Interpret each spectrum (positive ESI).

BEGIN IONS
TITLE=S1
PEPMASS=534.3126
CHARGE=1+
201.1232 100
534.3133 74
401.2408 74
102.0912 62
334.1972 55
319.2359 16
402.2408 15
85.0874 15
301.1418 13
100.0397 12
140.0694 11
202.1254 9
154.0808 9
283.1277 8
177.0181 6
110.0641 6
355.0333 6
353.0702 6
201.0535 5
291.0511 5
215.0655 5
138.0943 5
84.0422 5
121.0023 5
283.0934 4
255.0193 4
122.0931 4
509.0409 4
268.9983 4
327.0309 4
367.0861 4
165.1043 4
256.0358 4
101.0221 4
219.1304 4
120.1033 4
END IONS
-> Ion C23H44N5O9+, likely [M+H]+ of C23H43N5O9; structure open. Retention time: 1.9 min.
Peak assignments: m/z 100.0397 C4H6NO2+; m/z 102.0912 C5H12NO+; m/z 122.0931 C3H12N3O2+; m/z 154.0808 C3H12N3O4+; m/z 177.0181 C9H5O4+; m/z 201.0535 C12H9O3+; m/z 201.1232 C9H17N2O3+; m/z 215.0655 C8H11N2O5+; m/z 301.1418 C13H21N2O6+; m/z 334.1972 C14H28N3O6+; m/z 401.2408 C18H33N4O6+; m/z 534.3133 precursor

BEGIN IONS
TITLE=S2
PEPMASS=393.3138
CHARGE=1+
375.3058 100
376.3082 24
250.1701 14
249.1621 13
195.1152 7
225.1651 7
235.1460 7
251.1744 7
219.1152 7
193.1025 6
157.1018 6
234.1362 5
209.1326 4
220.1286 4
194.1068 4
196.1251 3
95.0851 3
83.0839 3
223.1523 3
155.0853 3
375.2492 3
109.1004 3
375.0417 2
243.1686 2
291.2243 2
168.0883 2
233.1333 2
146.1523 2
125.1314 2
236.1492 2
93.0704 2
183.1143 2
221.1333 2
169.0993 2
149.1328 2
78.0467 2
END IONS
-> The ion is C28H41O+. Retention time: 4.6 min.
Peak assignments: m/z 157.1018 C12H13+; m/z 193.1025 C15H13+; m/z 195.1152 C15H15+; m/z 209.1326 C16H17+; m/z 225.1651 C17H21+; m/z 235.1460 C18H19+; m/z 249.1621 C19H21+; m/z 375.3058 C28H39+ loss of H2O

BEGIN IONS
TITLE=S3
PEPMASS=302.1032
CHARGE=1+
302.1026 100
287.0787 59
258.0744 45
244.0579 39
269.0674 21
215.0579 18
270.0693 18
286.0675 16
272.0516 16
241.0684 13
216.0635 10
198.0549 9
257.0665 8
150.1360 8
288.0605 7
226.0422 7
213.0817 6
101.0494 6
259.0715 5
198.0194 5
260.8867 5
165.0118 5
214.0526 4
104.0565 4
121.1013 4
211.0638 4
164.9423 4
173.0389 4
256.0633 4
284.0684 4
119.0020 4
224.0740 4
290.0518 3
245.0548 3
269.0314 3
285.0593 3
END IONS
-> Ion C16H16NO5+, likely [M+H]+ of C16H15NO5; structure open. Class: Quinolines and derivatives. Retention time: 3.3 min.
Peak assignments: m/z 198.0549 C12H8NO2+; m/z 216.0635 C12H10NO3+ loss of C4H6O2; m/z 244.0579 C13H10NO4+ loss of C3H6O; m/z 256.0633 C14H10NO4+ loss of C2H6O; m/z 258.0744 C14H12NO4+ loss of C2H4O; m/z 302.1026 precursor
Ranked candidates for C16H15NO5 [M+H]+: Citpressine I, COc1cc(O)c2c(=O)c3ccc(O)c(OC)c3n(C)c2c1 (0.22); 1-hydroxy-3,5,6-trimethoxy-10H-acridin-9-one, COc1cc(O)c2c(=O)c3ccc(OC)c(OC)c3[nH]c2c1 (0.04); grandisine I, COc1cc(O)c2c(=O)c3ccc(OC)c(O)c3n(C)c2c1 (0.04); other (0.70)

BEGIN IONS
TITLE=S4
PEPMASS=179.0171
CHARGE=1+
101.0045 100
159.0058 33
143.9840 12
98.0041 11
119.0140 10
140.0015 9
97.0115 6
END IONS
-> The ion is C4H12NaO2S2+. Another ion of the same compound would help confirm this. Retention time: 1.5 min.
Peak assignments: m/z 101.0045 C2H6NaOS+ loss of C2H6OS

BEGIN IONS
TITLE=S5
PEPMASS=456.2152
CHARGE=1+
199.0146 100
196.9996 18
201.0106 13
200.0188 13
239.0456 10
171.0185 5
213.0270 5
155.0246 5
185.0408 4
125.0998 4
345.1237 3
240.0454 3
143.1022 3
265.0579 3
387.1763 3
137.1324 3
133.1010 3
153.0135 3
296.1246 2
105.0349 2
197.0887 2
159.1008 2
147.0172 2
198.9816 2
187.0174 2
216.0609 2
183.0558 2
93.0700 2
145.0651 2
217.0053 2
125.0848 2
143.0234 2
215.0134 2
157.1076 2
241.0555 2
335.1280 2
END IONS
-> Ion C23H35ClNO6+, likely [M+NH4]+ of C23H31ClO6; structure open. Retention time: 4.0 min.
Peak assignments: m/z 155.0246 C8H8ClO+; m/z 196.9996 C9H6ClO3+; m/z 199.0146 C9H8ClO3+; m/z 201.0106 C12H6ClO+; m/z 239.0456 C12H12ClO3+

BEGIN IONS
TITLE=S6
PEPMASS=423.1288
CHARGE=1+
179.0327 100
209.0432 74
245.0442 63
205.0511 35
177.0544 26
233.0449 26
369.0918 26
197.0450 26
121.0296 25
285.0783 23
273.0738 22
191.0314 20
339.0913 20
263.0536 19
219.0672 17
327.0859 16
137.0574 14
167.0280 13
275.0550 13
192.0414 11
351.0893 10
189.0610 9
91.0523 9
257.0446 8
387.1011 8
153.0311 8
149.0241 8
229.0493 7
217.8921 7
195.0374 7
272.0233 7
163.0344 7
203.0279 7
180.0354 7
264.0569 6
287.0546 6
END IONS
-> Ion C20H23O10+, likely [M+H]+ of C20H22O10; structure open. Retention time: 1.9 min.
Peak assignments: m/z 121.0296 C7H5O2+; m/z 149.0241 C8H5O3+; m/z 177.0544 C10H9O3+; m/z 179.0327 C9H7O4+; m/z 197.0450 C9H9O5+; m/z 205.0511 C11H9O4+; m/z 209.0432 C10H9O5+; m/z 219.0672 C12H11O4+; m/z 229.0493 C13H9O4+; m/z 233.0449 C12H9O5+; m/z 245.0442 C13H9O5+; m/z 257.0446 C14H9O5+; m/z 263.0536 C13H11O6+; m/z 273.0738 C15H13O5+; m/z 275.0550 C14H11O6+; m/z 287.0546 C15H11O6+; m/z 327.0859 C18H15O6+ loss of C2H8O4; m/z 351.0893 C20H15O6+ loss of H8O4
Ranked candidates for C20H22O10 [M+H]+: COc1cc(O)c(C(=O)c2ccc(O)cc2)c(O)c1C1OC(CO)C(O)C(O)C1O (0.45); O=C(c1ccc(O)cc1)c1c(O)cc(CO)c(C2OC(CO)C(O)C(O)C2O)c1O (0.10); COc1cc(O)c(C(=O)c2cccc(O)c2)c(O)c1C1OC(CO)C(O)C(O)C1O (0.04); other (0.41)

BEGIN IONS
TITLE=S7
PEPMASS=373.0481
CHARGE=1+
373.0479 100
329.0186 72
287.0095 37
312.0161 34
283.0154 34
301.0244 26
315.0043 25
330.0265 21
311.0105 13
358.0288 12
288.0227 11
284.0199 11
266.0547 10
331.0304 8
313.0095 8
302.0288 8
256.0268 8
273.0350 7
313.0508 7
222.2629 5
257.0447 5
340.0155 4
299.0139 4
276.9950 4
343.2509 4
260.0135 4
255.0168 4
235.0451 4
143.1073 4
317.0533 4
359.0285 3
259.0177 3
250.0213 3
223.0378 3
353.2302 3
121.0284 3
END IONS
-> Ion C19H14ClO6+, likely [M+H]+ of C19H13ClO6; structure open. Class: Benzopyrans. Retention time: 3.8 min.
Peak assignments: m/z 121.0284 C7H5O2+; m/z 257.0447 C14H9O5+; m/z 259.0177 C14H8ClO3+; m/z 283.0154 C16H8ClO3+ loss of C3H6O3; m/z 287.0095 C15H8ClO4+ loss of C4H6O2; m/z 299.0139 C16H8ClO4+ loss of C3H6O2; m/z 301.0244 C16H10ClO4+ loss of C3H4O2; m/z 311.0105 C17H8ClO4+ loss of C2H6O2; m/z 315.0043 C16H8ClO5+ loss of C3H6O; m/z 329.0186 C17H10ClO5+ loss of C2H4O; m/z 359.0285 C18H12ClO6+ loss of CH2; m/z 373.0479 precursor
Ranked candidates for C19H13ClO6 [M+H]+: COc1c(Cl)ccc2oc3cc4c(c(OC)c3c(=O)c12)C1C=COC1O4 (0.30); COc1cc2oc3ccc(Cl)c(OC)c3c(=O)c2c2c1C1C=COC1O2 (in silico) (0.03); other (0.67)

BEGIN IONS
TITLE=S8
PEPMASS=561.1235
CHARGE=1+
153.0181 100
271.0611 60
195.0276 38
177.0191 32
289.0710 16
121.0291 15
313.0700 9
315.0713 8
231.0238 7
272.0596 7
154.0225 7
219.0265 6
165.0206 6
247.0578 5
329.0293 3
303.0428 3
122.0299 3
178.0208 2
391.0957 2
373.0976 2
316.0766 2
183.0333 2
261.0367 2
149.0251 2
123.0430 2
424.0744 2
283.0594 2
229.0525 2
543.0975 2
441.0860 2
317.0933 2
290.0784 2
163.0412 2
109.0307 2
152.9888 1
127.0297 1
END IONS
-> [M+H]+ of C26H24O14: O=C(OC1C(c2c(O)cc(O)c(C(=O)c3ccc(O)cc3)c2O)OC(CO)C(O)C1O)c1cc(O)c(O)c(O)c1, or an isomer much like it. Class: Organooxygen compounds. Retention time: 1.7 min.
Peak assignments: m/z 121.0291 C7H5O2+; m/z 153.0181 C7H5O4+; m/z 177.0191 C9H5O4+; m/z 195.0276 C9H7O5+; m/z 219.0265 C11H7O5+; m/z 247.0578 C13H11O5+; m/z 271.0611 C15H11O5+; m/z 289.0710 C15H13O6+; m/z 313.0700 C17H13O6+; m/z 315.0713 C13H15O9+
Ranked candidates for C26H24O14 [M+H]+: O=C(OC1C(c2c(O)cc(O)c(C(=O)c3ccc(O)cc3)c2O)OC(CO)C(O)C1O)c1cc(O)c(O)c(O)c1 (0.20); other (0.80)

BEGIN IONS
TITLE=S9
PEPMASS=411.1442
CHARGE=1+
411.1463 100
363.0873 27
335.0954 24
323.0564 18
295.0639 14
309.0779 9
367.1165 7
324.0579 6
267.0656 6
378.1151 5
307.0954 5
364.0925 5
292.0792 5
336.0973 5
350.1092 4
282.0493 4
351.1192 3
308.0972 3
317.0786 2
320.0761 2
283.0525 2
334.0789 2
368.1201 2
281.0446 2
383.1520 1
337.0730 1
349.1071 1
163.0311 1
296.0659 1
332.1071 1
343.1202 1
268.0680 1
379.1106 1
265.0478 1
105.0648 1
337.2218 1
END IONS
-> [M+H]+ of C23H22O7: COc1c2c(cc3oc4c(CCC(C)(C)O)ccc(O)c4c(=O)c13)OC1OC=CC21. Class: Benzopyrans. Retention time: 3.5 min.
Peak assignments: m/z 265.0478 C16H9O4+; m/z 267.0656 C16H11O4+; m/z 281.0446 C16H9O5+; m/z 307.0954 C19H15O4+; m/z 309.0779 C18H13O5+; m/z 317.0786 C20H13O4+ loss of C3H10O3; m/z 323.0564 C18H11O6+ (piece *c1ccc(O)c2c(=O)c3c(OC)c4c(cc3oc12)OC1OC=CC41); m/z 335.0954 C20H15O5+ loss of C3H8O2; m/z 337.0730 C19H13O6+ (piece *Cc1ccc(O)c2c(=O)c3c(OC)c4c(cc3oc12)OC1OC=CC41); m/z 343.1202 C19H19O6+ loss of C4H4O; m/z 349.1071 C21H17O5+ loss of C2H6O2; m/z 351.1192 C21H19O5+ loss of C2H4O2; m/z 363.0873 C21H15O6+ loss of C2H8O; m/z 367.1165 C21H19O6+ loss of C2H4O; m/z 383.1520 C22H23O6+ loss of CO; m/z 411.1463 precursor
Ranked candidates for C23H22O7 [M+H]+: COc1c2c(cc3oc4c(CCC(C)(C)O)ccc(O)c4c(=O)c13)OC1OC=CC21 (1.00); other (0.00)

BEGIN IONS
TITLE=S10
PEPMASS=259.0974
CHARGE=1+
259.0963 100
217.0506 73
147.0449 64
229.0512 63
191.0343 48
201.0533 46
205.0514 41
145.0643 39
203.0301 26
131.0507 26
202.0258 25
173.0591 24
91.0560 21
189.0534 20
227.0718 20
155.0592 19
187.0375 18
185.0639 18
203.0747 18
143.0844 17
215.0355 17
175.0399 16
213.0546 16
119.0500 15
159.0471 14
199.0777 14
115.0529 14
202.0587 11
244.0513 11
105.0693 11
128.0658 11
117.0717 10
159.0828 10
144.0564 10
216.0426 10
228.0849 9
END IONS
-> The ion is C15H15O4+. Class: Coumarins and derivatives. Retention time: 3.0 min.
Peak assignments: m/z 91.0560 C7H7+; m/z 105.0693 C8H9+; m/z 115.0529 C9H7+; m/z 117.0717 C9H9+; m/z 119.0500 C8H7O+; m/z 131.0507 C9H7O+; m/z 143.0844 C11H11+; m/z 145.0643 C10H9O+; m/z 147.0449 C9H7O2+; m/z 173.0591 C11H9O2+ loss of C4H6O2; m/z 175.0399 C10H7O3+ loss of C5H8O; m/z 187.0375 C11H7O3+ loss of C4H8O; m/z 189.0534 C11H9O3+ loss of C4H6O; m/z 191.0343 C10H7O4+ loss of C5H8; m/z 199.0777 C13H11O2+ loss of C2H4O2; m/z 201.0533 C12H9O3+ loss of C3H6O; m/z 205.0514 C11H9O4+ loss of C4H6; m/z 213.0546 C13H9O3+ loss of C2H6O; m/z 215.0355 C12H7O4+ loss of C3H8; m/z 217.0506 C12H9O4+ loss of C3H6; m/z 227.0718 C14H11O3+ loss of CH4O; m/z 229.0512 C13H9O4+ loss of C2H6; m/z 259.0963 precursor

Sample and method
MS platform: Maxis II HD Bruker q-TOF
Study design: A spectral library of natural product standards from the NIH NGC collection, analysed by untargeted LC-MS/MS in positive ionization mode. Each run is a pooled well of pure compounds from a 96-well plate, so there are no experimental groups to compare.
Sample metadata: material: 5-methoxy-2,2-dimethylpyrano[3,2-g]chromen-8-one; run type: standard
Data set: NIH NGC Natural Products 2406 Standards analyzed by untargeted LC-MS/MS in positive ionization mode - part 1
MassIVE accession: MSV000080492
